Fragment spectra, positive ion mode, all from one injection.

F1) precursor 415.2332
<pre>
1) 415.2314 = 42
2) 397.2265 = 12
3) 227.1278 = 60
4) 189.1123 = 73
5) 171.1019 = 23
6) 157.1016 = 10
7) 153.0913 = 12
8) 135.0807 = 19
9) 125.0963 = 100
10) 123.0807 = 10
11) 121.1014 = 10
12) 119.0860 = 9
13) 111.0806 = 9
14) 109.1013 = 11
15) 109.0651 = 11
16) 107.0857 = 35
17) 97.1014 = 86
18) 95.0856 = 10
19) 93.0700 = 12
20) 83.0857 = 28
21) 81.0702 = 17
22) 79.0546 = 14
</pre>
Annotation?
Composition C21H35O8+; not identified further. It comes off at 484 s.
Assigned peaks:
  79.0546 C6H7+
  81.0702 C6H9+
  83.0857 C6H11+
  93.0700 C7H9+
  95.0856 C7H11+
  97.1014 C7H13+
  107.0857 C8H11+
  109.0651 C7H9O+
  109.1013 C8H13+
  111.0806 C7H11O+
  119.0860 C9H11+
  121.1014 C9H13+
  123.0807 C8H11O+
  125.0963 C8H13O+
  135.0807 C9H11O+
  153.0913 C9H13O2+
  157.1016 C12H13+
  171.1019 C9H15O3+
  189.1123 C9H17O4+
  227.1278 C12H19O4+ (C9H16O4 lost)
  415.2314 C21H35O8+ (precursor)

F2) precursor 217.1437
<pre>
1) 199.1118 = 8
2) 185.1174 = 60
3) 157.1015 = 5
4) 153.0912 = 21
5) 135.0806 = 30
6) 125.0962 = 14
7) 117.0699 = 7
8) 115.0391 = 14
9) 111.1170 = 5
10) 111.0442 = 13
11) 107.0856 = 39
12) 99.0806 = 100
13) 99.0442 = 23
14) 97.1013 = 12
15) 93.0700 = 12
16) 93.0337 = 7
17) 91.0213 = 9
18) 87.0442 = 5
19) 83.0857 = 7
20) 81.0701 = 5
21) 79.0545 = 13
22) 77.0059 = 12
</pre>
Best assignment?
Likely formula C11H20O4 ([M+H]+, ion C11H21O4+). It comes off at 529 s.
Assigned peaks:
  79.0545 C6H7+ (C5H14O4 lost)
  81.0701 C6H9+ (C5H12O4 lost)
  83.0857 C6H11+ (C5H10O4 lost)
  87.0442 C4H7O2+ (C7H14O2 lost)
  93.0337 C6H5O+ (C5H16O3 lost)
  93.0700 C7H9+ (C4H12O4 lost)
  97.1013 C7H13+ (C4H8O4 lost)
  99.0442 C5H7O2+ (C6H14O2 lost)
  99.0806 C6H11O+ (C5H10O3 lost)
  107.0856 C8H11+ (C3H10O4 lost)
  111.0442 C6H7O2+ (C5H14O2 lost)
  111.1170 C8H15+ (C3H6O4 lost)
  115.0391 C5H7O3+ (C6H14O lost)
  117.0699 C9H9+ (C2H12O4 lost)
  125.0962 C8H13O+ (C3H8O3 lost)
  135.0806 C9H11O+ (C2H10O3 lost)
  153.0912 C9H13O2+ (C2H8O2 lost)
  185.1174 C10H17O3+ (CH4O lost)

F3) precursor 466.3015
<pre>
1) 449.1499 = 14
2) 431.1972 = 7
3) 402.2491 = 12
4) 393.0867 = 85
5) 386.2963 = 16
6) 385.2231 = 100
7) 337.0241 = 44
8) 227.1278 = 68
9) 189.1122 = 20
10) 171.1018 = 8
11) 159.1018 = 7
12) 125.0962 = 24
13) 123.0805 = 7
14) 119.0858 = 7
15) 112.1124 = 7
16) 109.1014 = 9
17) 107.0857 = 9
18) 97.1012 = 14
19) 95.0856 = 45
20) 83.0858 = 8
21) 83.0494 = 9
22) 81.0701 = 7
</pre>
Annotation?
Likely formula C22H40O9 ([M+NH4]+, ion C22H44NO9+). It comes off at 547 s.
Assigned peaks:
  81.0701 C6H9+
  83.0494 C5H7O+
  83.0858 C6H11+
  95.0856 C7H11+
  97.1012 C7H13+
  107.0857 C8H11+
  109.1014 C8H13+
  119.0858 C9H11+
  123.0805 C8H11O+
  125.0962 C8H13O+
  159.1018 C8H15O3+
  171.1018 C9H15O3+
  189.1122 C9H17O4+
  227.1278 C12H19O4+
  385.2231 C20H33O7+ (C2H11NO2 lost)
  402.2491 C20H36NO7+ (C2H8O2 lost)

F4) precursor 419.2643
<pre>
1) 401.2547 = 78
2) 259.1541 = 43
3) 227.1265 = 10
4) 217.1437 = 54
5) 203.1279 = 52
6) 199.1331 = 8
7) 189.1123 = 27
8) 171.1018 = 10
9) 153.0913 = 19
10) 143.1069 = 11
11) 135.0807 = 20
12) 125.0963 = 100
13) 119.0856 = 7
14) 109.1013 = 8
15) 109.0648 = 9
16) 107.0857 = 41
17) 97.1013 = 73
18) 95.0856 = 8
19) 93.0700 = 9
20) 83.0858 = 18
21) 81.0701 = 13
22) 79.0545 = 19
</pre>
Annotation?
Likely formula C21H38O8 ([M+H]+, ion C21H39O8+). It comes off at 548 s.
Assigned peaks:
  79.0545 C6H7+
  81.0701 C6H9+
  83.0858 C6H11+
  93.0700 C7H9+
  95.0856 C7H11+
  97.1013 C7H13+
  107.0857 C8H11+
  109.0648 C7H9O+
  109.1013 C8H13+
  119.0856 C9H11+
  125.0963 C8H13O+
  135.0807 C9H11O+
  143.1069 C8H15O2+
  153.0913 C9H13O2+
  171.1018 C9H15O3+
  189.1123 C9H17O4+
  199.1331 C11H19O3+
  203.1279 C10H19O4+
  217.1437 C11H21O4+
  259.1541 C13H23O5+ (C8H16O3 lost)
  401.2547 C21H37O7+ (H2O lost)

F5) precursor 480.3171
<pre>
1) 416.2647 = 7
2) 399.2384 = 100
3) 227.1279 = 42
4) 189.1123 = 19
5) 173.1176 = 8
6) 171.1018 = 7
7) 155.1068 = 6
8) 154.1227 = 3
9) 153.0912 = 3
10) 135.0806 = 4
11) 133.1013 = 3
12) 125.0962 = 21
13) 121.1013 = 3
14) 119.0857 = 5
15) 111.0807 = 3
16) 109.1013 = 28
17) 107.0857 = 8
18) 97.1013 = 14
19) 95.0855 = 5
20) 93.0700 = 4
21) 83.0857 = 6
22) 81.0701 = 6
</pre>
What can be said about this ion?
Likely formula C23H42O9 ([M+NH4]+, ion C23H46NO9+). It comes off at 569 s.
Assigned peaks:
  81.0701 C6H9+
  83.0857 C6H11+
  95.0855 C7H11+
  97.1013 C7H13+
  107.0857 C8H11+
  109.1013 C8H13+
  119.0857 C9H11+
  125.0962 C8H13O+
  135.0806 C9H11O+
  155.1068 C9H15O2+
  171.1018 C9H15O3+
  173.1176 C9H17O3+
  189.1123 C9H17O4+
  227.1279 C12H19O4+
  399.2384 C21H35O7+ (C2H11NO2 lost)
  416.2647 C21H38NO7+ (C2H8O2 lost)

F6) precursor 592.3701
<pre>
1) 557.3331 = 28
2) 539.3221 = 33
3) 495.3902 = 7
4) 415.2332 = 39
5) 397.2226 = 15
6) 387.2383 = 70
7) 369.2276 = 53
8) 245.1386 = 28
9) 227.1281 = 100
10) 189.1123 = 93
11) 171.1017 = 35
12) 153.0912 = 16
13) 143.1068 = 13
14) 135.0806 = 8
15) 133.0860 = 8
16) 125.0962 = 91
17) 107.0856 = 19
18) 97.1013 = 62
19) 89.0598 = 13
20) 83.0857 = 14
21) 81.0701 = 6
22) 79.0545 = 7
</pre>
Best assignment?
Likely formula C29H50O11 ([M+NH4]+, ion C29H54NO11+). It comes off at 573 s.
Assigned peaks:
  79.0545 C6H7+
  81.0701 C6H9+
  83.0857 C6H11+
  89.0598 C4H9O2+
  97.1013 C7H13+
  107.0856 C8H11+
  125.0962 C8H13O+
  133.0860 C6H13O3+
  135.0806 C9H11O+
  143.1068 C8H15O2+
  153.0912 C9H13O2+
  171.1017 C9H15O3+
  189.1123 C9H17O4+
  227.1281 C12H19O4+
  245.1386 C12H21O5+
  369.2276 C20H33O6+
  387.2383 C20H35O7+
  415.2332 C21H35O8+ (C8H19NO3 lost)
  539.3221 C29H47O9+ (2 H2O + NH3 lost)
  557.3331 C29H49O10+ (H2O + NH3 lost)

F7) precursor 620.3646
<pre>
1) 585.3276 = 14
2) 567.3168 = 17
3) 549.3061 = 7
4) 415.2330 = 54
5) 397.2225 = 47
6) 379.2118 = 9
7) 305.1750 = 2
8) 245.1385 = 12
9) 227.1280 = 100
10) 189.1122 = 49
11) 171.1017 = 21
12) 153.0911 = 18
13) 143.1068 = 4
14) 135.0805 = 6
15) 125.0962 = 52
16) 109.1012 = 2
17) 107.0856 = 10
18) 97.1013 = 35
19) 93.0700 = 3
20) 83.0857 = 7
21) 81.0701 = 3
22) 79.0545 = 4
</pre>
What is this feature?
Ion formula probably C30H54NO12+. It comes off at 578 s.
Assigned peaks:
  83.0857 C6H11+
  97.1013 C7H13+
  107.0856 C8H11+
  125.0962 C8H13O+
  135.0805 C9H11O+
  153.0911 C9H13O2+
  171.1017 C9H15O3+
  189.1122 C9H17O4+
  227.1280 C12H19O4+
  245.1385 C12H21O5+
  397.2225 C21H33O7+
  415.2330 C21H35O8+
  549.3061 C30H45O9+ (H9NO3 lost)
  567.3168 C30H47O10+ (2 H2O + NH3 lost)
  585.3276 C30H49O11+ (H2O + NH3 lost)

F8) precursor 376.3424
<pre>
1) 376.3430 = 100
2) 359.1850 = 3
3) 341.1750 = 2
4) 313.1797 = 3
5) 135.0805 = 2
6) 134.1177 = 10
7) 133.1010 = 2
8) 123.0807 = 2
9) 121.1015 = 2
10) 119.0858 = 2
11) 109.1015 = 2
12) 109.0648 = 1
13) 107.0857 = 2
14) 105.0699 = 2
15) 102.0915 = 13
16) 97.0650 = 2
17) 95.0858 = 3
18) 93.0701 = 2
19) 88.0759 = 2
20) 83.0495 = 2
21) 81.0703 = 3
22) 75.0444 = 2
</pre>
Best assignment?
Likely formula C21H46NO4 ([M]+, ion C21H46NO4+). It comes off at 578 s.
Assigned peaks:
  75.0444 C3H7O2+
  81.0703 C6H9+
  83.0495 C5H7O+
  88.0759 C4H10NO+
  93.0701 C7H9+
  95.0858 C7H11+
  97.0650 C6H9O+
  102.0915 C5H12NO+
  105.0699 C8H9+
  107.0857 C8H11+
  109.0648 C7H9O+
  109.1015 C8H13+
  119.0858 C9H11+
  121.1015 C9H13+
  123.0807 C8H11O+
  133.1010 C10H13+
  134.1177 C6H16NO2+
  135.0805 C9H11O+
  376.3430 C21H46NO4+ (precursor)
Chance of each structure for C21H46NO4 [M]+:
  CCCCCCCCCCCCOCC(O)C[N+](C)(CCO)CCCO (in silico), p=7%
  CCCCCCCCCCCCOCC(O)C[N+](CC)(CCO)CCO, p=5%
  not listed, p=88%

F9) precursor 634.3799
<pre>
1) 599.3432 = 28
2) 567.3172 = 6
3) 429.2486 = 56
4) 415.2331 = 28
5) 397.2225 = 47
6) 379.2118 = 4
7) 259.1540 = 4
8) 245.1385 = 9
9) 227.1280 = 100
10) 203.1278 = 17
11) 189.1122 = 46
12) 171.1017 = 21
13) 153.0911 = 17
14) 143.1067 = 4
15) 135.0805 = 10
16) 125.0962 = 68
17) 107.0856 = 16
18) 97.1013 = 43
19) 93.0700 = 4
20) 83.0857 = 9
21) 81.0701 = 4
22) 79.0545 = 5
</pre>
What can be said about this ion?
Likely formula C31H52O12 ([M+NH4]+, ion C31H56NO12+). It comes off at 607 s.
Assigned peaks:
  79.0545 C6H7+
  83.0857 C6H11+
  93.0700 C7H9+
  97.1013 C7H13+
  107.0856 C8H11+
  125.0962 C8H13O+
  135.0805 C9H11O+
  143.1067 C8H15O2+
  153.0911 C9H13O2+
  171.1017 C9H15O3+
  189.1122 C9H17O4+
  203.1278 C10H19O4+
  227.1280 C12H19O4+
  245.1385 C12H21O5+
  397.2225 C21H33O7+
  415.2331 C21H35O8+
  429.2486 C22H37O8+
  567.3172 C30H47O10+ (CH9NO2 lost)
  599.3432 C31H51O11+ (H2O + NH3 lost)

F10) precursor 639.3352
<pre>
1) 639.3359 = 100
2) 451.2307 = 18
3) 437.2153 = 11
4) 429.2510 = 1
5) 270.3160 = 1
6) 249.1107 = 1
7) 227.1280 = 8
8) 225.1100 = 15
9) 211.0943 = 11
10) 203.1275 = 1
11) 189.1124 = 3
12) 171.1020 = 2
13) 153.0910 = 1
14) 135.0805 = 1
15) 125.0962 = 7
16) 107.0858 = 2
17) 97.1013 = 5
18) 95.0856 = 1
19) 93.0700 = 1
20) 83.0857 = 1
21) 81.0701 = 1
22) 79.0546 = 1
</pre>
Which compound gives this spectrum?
Likely formula C31H52O12 ([M+Na]+, ion C31H52NaO12+). It comes off at 608 s.
Assigned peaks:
  79.0546 C6H7+
  81.0701 C6H9+
  83.0857 C6H11+
  93.0700 C7H9+
  95.0856 C7H11+
  97.1013 C7H13+
  107.0858 C8H11+
  125.0962 C8H13O+
  135.0805 C9H11O+
  153.0910 C9H13O2+
  171.1020 C9H15O3+
  189.1124 C9H17O4+
  203.1275 C10H19O4+
  211.0943 C9H16NaO4+
  225.1100 C10H18NaO4+
  227.1280 C12H19O4+
  249.1107 C12H18NaO4+
  437.2153 C21H34NaO8+
  451.2307 C22H36NaO8+ (C9H16O4 lost)
  639.3359 C31H52NaO12+ (precursor)

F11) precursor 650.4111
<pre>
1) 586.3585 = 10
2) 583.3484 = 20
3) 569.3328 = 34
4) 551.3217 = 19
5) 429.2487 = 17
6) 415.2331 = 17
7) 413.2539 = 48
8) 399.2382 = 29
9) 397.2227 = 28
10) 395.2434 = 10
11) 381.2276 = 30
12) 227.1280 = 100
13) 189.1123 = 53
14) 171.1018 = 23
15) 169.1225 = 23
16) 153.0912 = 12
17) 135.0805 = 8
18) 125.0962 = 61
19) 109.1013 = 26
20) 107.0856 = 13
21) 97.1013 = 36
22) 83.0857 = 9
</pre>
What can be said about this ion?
Likely formula C32H56O12 ([M+NH4]+, ion C32H60NO12+). Class: Glycerolipids. It comes off at 613 s.
Assigned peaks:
  83.0857 C6H11+
  97.1013 C7H13+
  107.0856 C8H11+
  109.1013 C8H13+
  125.0962 C8H13O+
  135.0805 C9H11O+
  153.0912 C9H13O2+
  169.1225 C10H17O2+
  171.1018 C9H15O3+
  189.1123 C9H17O4+
  227.1280 C12H19O4+
  399.2382 C21H35O7+
  413.2539 C22H37O7+
  415.2331 C21H35O8+
  429.2487 C22H37O8+
  551.3217 C30H47O9+ (C2H13NO3 lost)
  569.3328 C30H49O10+ (C2H11NO2 lost)
  583.3484 C31H51O10+ (CH9NO2 lost)
  586.3585 C30H52NO10+ (C2H8O2 lost)

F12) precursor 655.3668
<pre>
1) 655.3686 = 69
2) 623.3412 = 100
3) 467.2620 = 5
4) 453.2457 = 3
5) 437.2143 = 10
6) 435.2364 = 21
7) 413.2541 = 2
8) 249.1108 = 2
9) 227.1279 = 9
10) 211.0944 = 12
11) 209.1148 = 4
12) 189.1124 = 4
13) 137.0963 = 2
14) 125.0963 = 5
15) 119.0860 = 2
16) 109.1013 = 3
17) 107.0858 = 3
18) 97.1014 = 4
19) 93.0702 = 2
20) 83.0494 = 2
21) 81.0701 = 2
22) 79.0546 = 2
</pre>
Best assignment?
Likely formula C32H56O12 ([M+Na]+, ion C32H56NaO12+). It comes off at 615 s.
Assigned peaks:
  125.0963 C8H13O+
  209.1148 C10H18NaO3+
  211.0944 C9H16NaO4+
  227.1279 C12H19O4+
  435.2364 C22H36NaO7+
  437.2143 C21H34NaO8+
  467.2620 C23H40NaO8+ (C9H16O4 lost)
  623.3412 C31H52NaO11+ (CH4O lost)
  655.3686 C32H56NaO12+ (precursor)

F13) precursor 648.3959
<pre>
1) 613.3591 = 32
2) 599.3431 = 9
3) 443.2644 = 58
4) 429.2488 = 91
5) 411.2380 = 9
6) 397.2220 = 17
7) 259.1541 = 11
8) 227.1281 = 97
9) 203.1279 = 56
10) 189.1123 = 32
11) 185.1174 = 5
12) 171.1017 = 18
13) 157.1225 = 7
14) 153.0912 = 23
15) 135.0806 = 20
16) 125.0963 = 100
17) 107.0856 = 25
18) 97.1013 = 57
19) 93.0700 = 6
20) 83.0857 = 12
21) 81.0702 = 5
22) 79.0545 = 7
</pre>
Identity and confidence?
Likely formula C32H54O12 ([M+NH4]+, ion C32H58NO12+). It comes off at 633 s.
Assigned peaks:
  79.0545 C6H7+
  81.0702 C6H9+
  83.0857 C6H11+
  93.0700 C7H9+
  97.1013 C7H13+
  107.0856 C8H11+
  125.0963 C8H13O+
  135.0806 C9H11O+
  153.0912 C9H13O2+
  157.1225 C9H17O2+
  171.1017 C9H15O3+
  185.1174 C10H17O3+
  189.1123 C9H17O4+
  203.1279 C10H19O4+
  227.1281 C12H19O4+
  259.1541 C13H23O5+
  397.2220 C21H33O7+
  411.2380 C22H35O7+
  429.2488 C22H37O8+
  443.2644 C23H39O8+
  599.3431 C31H51O11+ (CH7NO lost)
  613.3591 C32H53O11+ (H2O + NH3 lost)

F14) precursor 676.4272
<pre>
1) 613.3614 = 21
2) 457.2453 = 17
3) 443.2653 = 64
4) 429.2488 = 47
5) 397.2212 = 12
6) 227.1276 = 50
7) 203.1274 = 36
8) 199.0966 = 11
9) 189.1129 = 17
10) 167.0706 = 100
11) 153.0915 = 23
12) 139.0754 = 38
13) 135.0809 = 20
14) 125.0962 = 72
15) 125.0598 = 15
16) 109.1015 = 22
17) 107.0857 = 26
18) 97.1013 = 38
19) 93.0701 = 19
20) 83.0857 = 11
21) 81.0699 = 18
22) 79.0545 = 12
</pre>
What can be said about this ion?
Likely formula C34H58O12 ([M+NH4]+, ion C34H62NO12+). It comes off at 633 s.
Assigned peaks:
  79.0545 C6H7+
  81.0699 C6H9+
  83.0857 C6H11+
  93.0701 C7H9+
  97.1013 C7H13+
  107.0857 C8H11+
  109.1015 C8H13+
  125.0598 C7H9O2+
  125.0962 C8H13O+
  135.0809 C9H11O+
  139.0754 C8H11O2+
  153.0915 C9H13O2+
  167.0706 C9H11O3+
  189.1129 C9H17O4+
  199.0966 C10H15O4+
  203.1274 C10H19O4+
  227.1276 C12H19O4+
  429.2488 C22H37O8+
  443.2653 C23H39O8+
  457.2453 C23H37O9+

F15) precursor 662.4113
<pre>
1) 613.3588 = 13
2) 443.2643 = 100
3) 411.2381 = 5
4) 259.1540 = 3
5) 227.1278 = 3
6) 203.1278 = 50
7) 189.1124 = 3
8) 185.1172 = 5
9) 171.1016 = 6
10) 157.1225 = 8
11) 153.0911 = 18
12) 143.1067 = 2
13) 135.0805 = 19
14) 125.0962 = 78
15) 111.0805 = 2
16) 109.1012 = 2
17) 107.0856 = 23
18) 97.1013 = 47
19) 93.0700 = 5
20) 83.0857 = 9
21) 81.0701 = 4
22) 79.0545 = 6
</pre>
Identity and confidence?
Likely formula C33H56O12 ([M+NH4]+, ion C33H60NO12+). It comes off at 655 s.
Assigned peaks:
  79.0545 C6H7+
  83.0857 C6H11+
  93.0700 C7H9+
  97.1013 C7H13+
  107.0856 C8H11+
  125.0962 C8H13O+
  135.0805 C9H11O+
  153.0911 C9H13O2+
  157.1225 C9H17O2+
  171.1016 C9H15O3+
  185.1172 C10H17O3+
  203.1278 C10H19O4+
  411.2381 C22H35O7+
  443.2643 C23H39O8+
  613.3588 C32H53O11+ (CH7NO lost)
Chance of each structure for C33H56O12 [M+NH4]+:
  COC(=O)CCCCCCCC(=O)OCC(COC(=O)CCCCCCCC(=O)OC)OC(=O)CCCCCCCC(=O)OC (in silico), p=17%
  not listed, p=83%

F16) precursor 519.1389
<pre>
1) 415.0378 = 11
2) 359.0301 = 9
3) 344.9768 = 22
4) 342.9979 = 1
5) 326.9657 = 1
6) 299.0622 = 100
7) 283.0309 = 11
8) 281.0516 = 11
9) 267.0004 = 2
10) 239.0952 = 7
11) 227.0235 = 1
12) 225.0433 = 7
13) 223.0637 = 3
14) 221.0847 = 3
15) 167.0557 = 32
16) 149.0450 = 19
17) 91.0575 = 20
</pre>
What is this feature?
No confident match or formula. It comes off at 677 s.

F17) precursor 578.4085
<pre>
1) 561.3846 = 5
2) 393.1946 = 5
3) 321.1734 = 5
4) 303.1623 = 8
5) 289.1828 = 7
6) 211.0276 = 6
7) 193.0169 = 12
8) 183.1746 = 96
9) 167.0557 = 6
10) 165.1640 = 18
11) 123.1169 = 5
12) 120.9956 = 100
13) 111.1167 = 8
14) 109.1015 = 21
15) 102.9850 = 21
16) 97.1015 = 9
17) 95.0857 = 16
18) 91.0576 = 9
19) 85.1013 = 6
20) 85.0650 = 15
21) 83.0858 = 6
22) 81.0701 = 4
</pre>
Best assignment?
Likely formula C30H56O7S ([M+NH4]+, ion C30H60NO7S+). It comes off at 698 s.
Assigned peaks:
  81.0701 C6H9+
  83.0858 C6H11+
  85.0650 C5H9O+
  85.1013 C6H13+
  91.0576 C4H11S+
  95.0857 C7H11+
  97.1015 C7H13+
  102.9850 C3H3O2S+
  109.1015 C8H13+
  111.1167 C8H15+
  120.9956 C3H5O3S+
  123.1169 C9H15+
  165.1640 C12H21+
  167.0557 C5H11O6+
  183.1746 C12H23O+
  193.0169 C6H9O5S+
  211.0276 C6H11O6S+
  303.1623 C15H27O4S+
  321.1734 C15H29O5S+
  393.1946 C18H33O7S+ (C12H27N lost)
  561.3846 C30H57O7S+ (NH3 lost)

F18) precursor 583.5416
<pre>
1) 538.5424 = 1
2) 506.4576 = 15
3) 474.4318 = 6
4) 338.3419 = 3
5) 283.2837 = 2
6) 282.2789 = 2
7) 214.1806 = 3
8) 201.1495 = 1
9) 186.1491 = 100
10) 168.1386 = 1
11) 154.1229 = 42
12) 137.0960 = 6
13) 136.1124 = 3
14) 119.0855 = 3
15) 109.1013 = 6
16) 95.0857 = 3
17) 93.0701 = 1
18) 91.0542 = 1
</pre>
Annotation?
The ion is best explained as C35H71N2O4+. It comes off at 707 s.
Assigned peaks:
  109.1013 C8H13+
  137.0960 C9H13O+
  154.1229 C9H16NO+
  186.1491 C10H20NO2+
  506.4576 C32H60NO3+ (C3H11NO lost)

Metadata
Source given for the study: environmental samples
Mass spectrometer: Q Exactive
Study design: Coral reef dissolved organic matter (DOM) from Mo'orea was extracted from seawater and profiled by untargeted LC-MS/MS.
Setting: coral reef, Mo'orea
Material: seawater DOM (PPL extract)
Method: Q Exactive LC-MS/MS, PPL extract
Data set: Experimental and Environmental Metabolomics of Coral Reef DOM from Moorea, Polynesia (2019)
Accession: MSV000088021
